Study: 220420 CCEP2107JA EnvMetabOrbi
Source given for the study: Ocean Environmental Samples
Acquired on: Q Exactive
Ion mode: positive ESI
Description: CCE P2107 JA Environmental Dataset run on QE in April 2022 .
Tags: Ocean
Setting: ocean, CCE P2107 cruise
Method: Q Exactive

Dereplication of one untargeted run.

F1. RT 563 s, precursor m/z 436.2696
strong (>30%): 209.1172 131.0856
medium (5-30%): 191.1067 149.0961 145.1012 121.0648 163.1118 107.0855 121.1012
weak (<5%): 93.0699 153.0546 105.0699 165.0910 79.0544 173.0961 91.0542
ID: The ion is C24H38NO6+. (p = 0.99).
Annotated peaks: 93.0699 = C7H9+ | 107.0855 = C8H11+ | 121.0648 = C8H9O+ | 121.1012 = C9H13+ | 153.0546 = C8H9O3+ | 163.1118 = C11H15O+ | 191.1067 = C12H15O2+ | 209.1172 = C12H17O3+

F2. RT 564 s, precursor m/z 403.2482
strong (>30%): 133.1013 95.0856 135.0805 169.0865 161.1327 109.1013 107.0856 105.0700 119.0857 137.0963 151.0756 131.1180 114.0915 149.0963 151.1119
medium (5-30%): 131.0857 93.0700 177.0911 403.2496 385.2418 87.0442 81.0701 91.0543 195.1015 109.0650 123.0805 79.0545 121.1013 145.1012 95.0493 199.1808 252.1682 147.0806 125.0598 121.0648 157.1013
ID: The ion is C24H35O5+. (p = 1.00).
Annotated peaks: 79.0545 = C6H7+ | 81.0701 = C6H9+ | 87.0442 = C4H7O2+ | 91.0543 = C7H7+ | 93.0700 = C7H9+ | 95.0493 = C6H7O+ | 95.0856 = C7H11+ | 105.0700 = C8H9+ | 107.0856 = C8H11+ | 109.0650 = C7H9O+ | 109.1013 = C8H13+ | 119.0857 = C9H11+ | 121.0648 = C8H9O+ | 121.1013 = C9H13+ | 123.0805 = C8H11O+ | 125.0598 = C7H9O2+ | 135.0805 = C9H11O+ | 137.0963 = C9H13O+ | 147.0806 = C10H11O+ | 151.0756 = C9H11O2+ | 151.1119 = C10H15O+ | 157.1013 = C12H13+ | 161.1327 = C12H17+ | 169.0865 = C9H13O3+ | 177.0911 = C11H13O2+ | 195.1015 = C11H15O3+ | 403.2496 = C24H35O5+ precursor

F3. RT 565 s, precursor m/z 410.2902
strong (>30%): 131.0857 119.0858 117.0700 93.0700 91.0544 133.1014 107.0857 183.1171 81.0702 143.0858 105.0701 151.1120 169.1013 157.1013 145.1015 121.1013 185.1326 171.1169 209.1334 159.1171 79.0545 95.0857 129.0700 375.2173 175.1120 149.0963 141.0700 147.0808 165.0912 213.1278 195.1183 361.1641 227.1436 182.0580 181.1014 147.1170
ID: C23H40NO5+; most likely C23H36O5 as [M+NH4]+. No structure assigned. (p = 0.92).
Annotated peaks: 79.0545 = C6H7+ | 81.0702 = C6H9+ | 91.0544 = C7H7+ | 93.0700 = C7H9+ | 95.0857 = C7H11+ | 105.0701 = C8H9+ | 107.0857 = C8H11+ | 117.0700 = C9H9+ | 119.0858 = C9H11+ | 121.1013 = C9H13+ | 129.0700 = C10H9+ | 141.0700 = C11H9+ | 143.0858 = C11H11+ | 147.0808 = C10H11O+ | 147.1170 = C11H15+ | 151.1120 = C10H15O+ | 157.1013 = C12H13+ | 159.1171 = C12H15+ | 165.0912 = C10H13O2+ | 169.1013 = C13H13+ | 171.1169 = C13H15+ | 175.1120 = C12H15O+ | 181.1014 = C14H13+ | 182.0580 = C9H10O4+• | 183.1171 = C14H15+ | 185.1326 = C14H17+ | 209.1334 = C16H17+ | 213.1278 = C15H17O+

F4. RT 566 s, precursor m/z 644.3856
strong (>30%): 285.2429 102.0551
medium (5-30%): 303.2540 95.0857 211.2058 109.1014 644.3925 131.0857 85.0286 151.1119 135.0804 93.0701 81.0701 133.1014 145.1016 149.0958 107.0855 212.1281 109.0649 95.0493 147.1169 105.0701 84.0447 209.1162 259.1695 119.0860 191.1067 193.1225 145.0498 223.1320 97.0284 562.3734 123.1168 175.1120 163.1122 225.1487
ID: The ion is C29H58NO14+. Class: Glycerolipids. (p = 0.99).
Annotated peaks: 81.0701 = C6H9+ | 85.0286 = C4H5O2+ | 93.0701 = C7H9+ | 95.0493 = C6H7O+ | 95.0857 = C7H11+ | 97.0284 = C5H5O2+ | 105.0701 = C8H9+ | 107.0855 = C8H11+ | 109.0649 = C7H9O+ | 109.1014 = C8H13+ | 119.0860 = C9H11+ | 123.1168 = C9H15+ | 135.0804 = C9H11O+ | 145.0498 = C6H9O4+ | 147.1169 = C11H15+ | 151.1119 = C10H15O+ | 163.1122 = C11H15O+ | 175.1120 = C12H15O+ | 191.1067 = C12H15O2+ | 193.1225 = C12H17O2+ | 211.2058 = C14H27O+ | 212.1281 = C11H18NO3+ | 225.1487 = C13H21O3+ | 259.1695 = C17H23O2+ | 285.2429 = C17H33O3+ | 303.2540 = C17H35O4+ | 644.3925 = C29H58NO14+ precursor

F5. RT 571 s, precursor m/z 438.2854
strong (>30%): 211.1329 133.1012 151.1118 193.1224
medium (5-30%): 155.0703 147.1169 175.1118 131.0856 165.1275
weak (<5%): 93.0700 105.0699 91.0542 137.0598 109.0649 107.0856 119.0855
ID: The ion is C24H40NO6+. (p = 1.00).
Annotated peaks: 93.0700 = C7H9+ | 105.0699 = C8H9+ | 147.1169 = C11H15+ | 151.1118 = C10H15O+ | 155.0703 = C8H11O3+ | 165.1275 = C11H17O+ | 175.1118 = C12H15O+ | 193.1224 = C12H17O2+ | 211.1329 = C12H19O3+

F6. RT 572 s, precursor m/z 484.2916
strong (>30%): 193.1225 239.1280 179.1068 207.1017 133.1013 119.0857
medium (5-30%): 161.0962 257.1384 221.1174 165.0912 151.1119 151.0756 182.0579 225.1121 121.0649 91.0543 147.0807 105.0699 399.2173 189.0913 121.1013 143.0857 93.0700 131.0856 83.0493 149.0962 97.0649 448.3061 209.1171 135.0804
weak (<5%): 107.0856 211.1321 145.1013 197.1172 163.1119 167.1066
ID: C25H42NO8+; most likely C25H38O8 as [M+NH4]+. No structure assigned. (p = 0.96).
Annotated peaks: 83.0493 = C5H7O+ | 91.0543 = C7H7+ | 93.0700 = C7H9+ | 97.0649 = C6H9O+ | 105.0699 = C8H9+ | 107.0856 = C8H11+ | 119.0857 = C9H11+ | 121.0649 = C8H9O+ | 121.1013 = C9H13+ | 135.0804 = C9H11O+ | 143.0857 = C11H11+ | 147.0807 = C10H11O+ | 151.0756 = C9H11O2+ | 151.1119 = C10H15O+ | 161.0962 = C11H13O+ | 163.1119 = C11H15O+ | 165.0912 = C10H13O2+ | 167.1066 = C10H15O2+ | 179.1068 = C11H15O2+ | 182.0579 = C9H10O4+• | 189.0913 = C12H13O2+ | 193.1225 = C12H17O2+ | 197.1172 = C11H17O3+ | 207.1017 = C12H15O3+ | 209.1171 = C12H17O3+ | 211.1321 = C12H19O3+ | 221.1174 = C13H17O3+ | 225.1121 = C12H17O4+ | 239.1280 = C13H19O4+ | 257.1384 = C13H21O5+ | 399.2173 = C24H31O5+ (CH11NO3 lost)

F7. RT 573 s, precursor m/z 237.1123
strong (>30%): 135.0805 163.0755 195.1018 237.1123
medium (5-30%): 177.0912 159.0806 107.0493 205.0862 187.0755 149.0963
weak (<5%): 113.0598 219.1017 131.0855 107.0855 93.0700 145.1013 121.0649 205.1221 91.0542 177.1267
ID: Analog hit: 1-acetyl-2,4-dimethoxybenzene | COc1ccc(C(C)=O)c(OC)c1 | [M+H]+ | delta +56.0262 | +C3H4O. 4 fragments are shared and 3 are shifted. Formula C13H16O4, [M+H]+. The link is tentative.
Annotated peaks: 107.0493 = C7H7O+ | 121.0649 = C8H9O+ | 135.0805 = C9H11O+ | 159.0806 = C11H11O+ (C2H6O3 lost) | 163.0755 = C10H11O2+ (C3H6O2 lost) | 177.0912 = C11H13O2+ (C2H4O2 lost) | 187.0755 = C12H11O2+ (CH6O2 lost) | 195.1018 = C11H15O3+ (C2H2O lost) | 219.1017 = C13H15O3+ (H2O lost) | 237.1123 = C13H17O4+ precursor

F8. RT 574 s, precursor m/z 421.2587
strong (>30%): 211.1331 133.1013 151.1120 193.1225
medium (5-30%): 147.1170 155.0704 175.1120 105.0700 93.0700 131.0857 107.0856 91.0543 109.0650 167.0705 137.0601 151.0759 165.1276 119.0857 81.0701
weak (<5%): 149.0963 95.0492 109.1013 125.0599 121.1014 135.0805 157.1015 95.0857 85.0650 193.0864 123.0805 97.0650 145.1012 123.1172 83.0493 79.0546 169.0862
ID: The ion is C24H37O6+. (p = 1.00).
Annotated peaks: 81.0701 = C6H9+ | 91.0543 = C7H7+ | 93.0700 = C7H9+ | 95.0492 = C6H7O+ | 105.0700 = C8H9+ | 107.0856 = C8H11+ | 109.0650 = C7H9O+ | 109.1013 = C8H13+ | 119.0857 = C9H11+ | 137.0601 = C8H9O2+ | 147.1170 = C11H15+ | 151.0759 = C9H11O2+ | 151.1120 = C10H15O+ | 155.0704 = C8H11O3+ | 165.1276 = C11H17O+ | 167.0705 = C9H11O3+ | 175.1120 = C12H15O+ | 193.1225 = C12H17O2+ | 211.1331 = C12H19O3+

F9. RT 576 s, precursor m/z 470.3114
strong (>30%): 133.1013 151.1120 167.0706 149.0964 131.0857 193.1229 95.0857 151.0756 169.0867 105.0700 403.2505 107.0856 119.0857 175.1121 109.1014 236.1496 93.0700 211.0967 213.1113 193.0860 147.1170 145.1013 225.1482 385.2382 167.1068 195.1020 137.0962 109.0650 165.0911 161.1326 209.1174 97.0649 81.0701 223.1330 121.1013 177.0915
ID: The ion is C25H44NO7+. (p = 0.98).
Annotated peaks: 81.0701 = C6H9+ | 93.0700 = C7H9+ | 95.0857 = C7H11+ | 97.0649 = C6H9O+ | 105.0700 = C8H9+ | 107.0856 = C8H11+ | 109.0650 = C7H9O+ | 109.1014 = C8H13+ | 119.0857 = C9H11+ | 121.1013 = C9H13+ | 137.0962 = C9H13O+ | 147.1170 = C11H15+ | 151.0756 = C9H11O2+ | 151.1120 = C10H15O+ | 161.1326 = C12H17+ | 165.0911 = C10H13O2+ | 167.0706 = C9H11O3+ | 167.1068 = C10H15O2+ | 169.0867 = C9H13O3+ | 175.1121 = C12H15O+ | 177.0915 = C11H13O2+ | 193.0860 = C11H13O3+ | 193.1229 = C12H17O2+ | 195.1020 = C11H15O3+ | 209.1174 = C12H17O3+ | 211.0967 = C11H15O4+ | 213.1113 = C11H17O4+ | 223.1330 = C13H19O3+ | 225.1482 = C13H21O3+ | 236.1496 = C10H22NO5+ | 385.2382 = C24H33O4+ (CH11NO3 lost)

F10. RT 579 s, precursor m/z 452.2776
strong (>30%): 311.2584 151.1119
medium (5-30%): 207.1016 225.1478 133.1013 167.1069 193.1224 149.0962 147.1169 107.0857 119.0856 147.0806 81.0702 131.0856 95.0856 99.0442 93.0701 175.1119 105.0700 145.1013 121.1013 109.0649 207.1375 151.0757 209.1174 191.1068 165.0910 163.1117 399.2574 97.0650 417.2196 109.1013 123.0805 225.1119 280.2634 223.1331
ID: [M+H]+ of LPE 16:1, C21H42NO7P (rule-based lipid annotation).
Annotated peaks: 81.0702 = C6H9+ | 93.0701 = C7H9+ | 95.0856 = C7H11+ | 97.0650 = C6H9O+ | 99.0442 = C5H7O2+ | 105.0700 = C8H9+ | 107.0857 = C8H11+ | 109.0649 = C7H9O+ | 109.1013 = C8H13+ | 119.0856 = C9H11+ | 121.1013 = C9H13+ | 123.0805 = C8H11O+ | 147.0806 = C10H11O+ | 147.1169 = C11H15+ | 151.0757 = C9H11O2+ | 151.1119 = C10H15O+ | 163.1117 = C11H15O+ | 165.0910 = C10H13O2+ | 167.1069 = C10H15O2+ | 175.1119 = C12H15O+ | 191.1068 = C12H15O2+ | 193.1224 = C12H17O2+ | 207.1016 = C12H15O3+ | 207.1375 = C13H19O2+ | 209.1174 = C12H17O3+ | 223.1331 = C13H19O3+ | 225.1119 = C12H17O4+ | 225.1478 = C13H21O3+ | 280.2634 = C18H34NO+ | 311.2584 = C19H35O3+

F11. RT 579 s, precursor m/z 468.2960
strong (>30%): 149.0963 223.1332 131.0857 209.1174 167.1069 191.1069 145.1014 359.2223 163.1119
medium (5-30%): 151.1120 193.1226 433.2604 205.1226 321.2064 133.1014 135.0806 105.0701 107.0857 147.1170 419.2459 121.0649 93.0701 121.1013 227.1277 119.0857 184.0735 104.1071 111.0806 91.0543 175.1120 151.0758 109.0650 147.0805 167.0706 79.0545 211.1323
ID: C25H42NO7+; most likely C25H38O7 as [M+NH4]+. No structure assigned. (p = 0.99).
Annotated peaks: 79.0545 = C6H7+ | 91.0543 = C7H7+ | 93.0701 = C7H9+ | 105.0701 = C8H9+ | 107.0857 = C8H11+ | 109.0650 = C7H9O+ | 111.0806 = C7H11O+ | 119.0857 = C9H11+ | 121.0649 = C8H9O+ | 121.1013 = C9H13+ | 135.0806 = C9H11O+ | 147.0805 = C10H11O+ | 147.1170 = C11H15+ | 151.0758 = C9H11O2+ | 151.1120 = C10H15O+ | 163.1119 = C11H15O+ | 167.0706 = C9H11O3+ | 167.1069 = C10H15O2+ | 175.1120 = C12H15O+ | 184.0735 = C9H12O4+• | 191.1069 = C12H15O2+ | 193.1226 = C12H17O2+ | 205.1226 = C13H17O2+ | 209.1174 = C12H17O3+ | 211.1323 = C12H19O3+ | 223.1332 = C13H19O3+ | 227.1277 = C12H19O4+ | 321.2064 = C19H29O4+ | 359.2223 = C22H31O4+

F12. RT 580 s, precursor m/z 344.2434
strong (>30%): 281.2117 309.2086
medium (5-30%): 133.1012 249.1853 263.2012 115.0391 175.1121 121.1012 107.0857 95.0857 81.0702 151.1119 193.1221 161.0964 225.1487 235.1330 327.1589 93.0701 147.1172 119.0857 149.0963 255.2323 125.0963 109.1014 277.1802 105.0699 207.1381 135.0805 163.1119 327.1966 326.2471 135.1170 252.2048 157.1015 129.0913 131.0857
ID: C18H34NO5+; most likely C18H30O5 as [M+NH4]+. No structure assigned. (p = 0.94).
Annotated peaks: 81.0702 = C6H9+ | 93.0701 = C7H9+ | 95.0857 = C7H11+ | 105.0699 = C8H9+ | 107.0857 = C8H11+ | 109.1014 = C8H13+ | 115.0391 = C5H7O3+ | 119.0857 = C9H11+ | 121.1012 = C9H13+ | 125.0963 = C8H13O+ | 129.0913 = C7H13O2+ | 135.0805 = C9H11O+ | 135.1170 = C10H15+ | 147.1172 = C11H15+ | 151.1119 = C10H15O+ | 157.1015 = C12H13+ | 161.0964 = C11H13O+ | 163.1119 = C11H15O+ | 175.1121 = C12H15O+ | 225.1487 = C13H21O3+ | 249.1853 = C16H25O2+ (C2H9NO3 lost) | 255.2323 = C16H31O2+ (C2H3NO3 lost) | 263.2012 = C17H27O2+ (CH7NO3 lost) | 277.1802 = C17H25O3+ (CH9NO2 lost) | 281.2117 = C17H29O3+ (CH5NO2 lost)
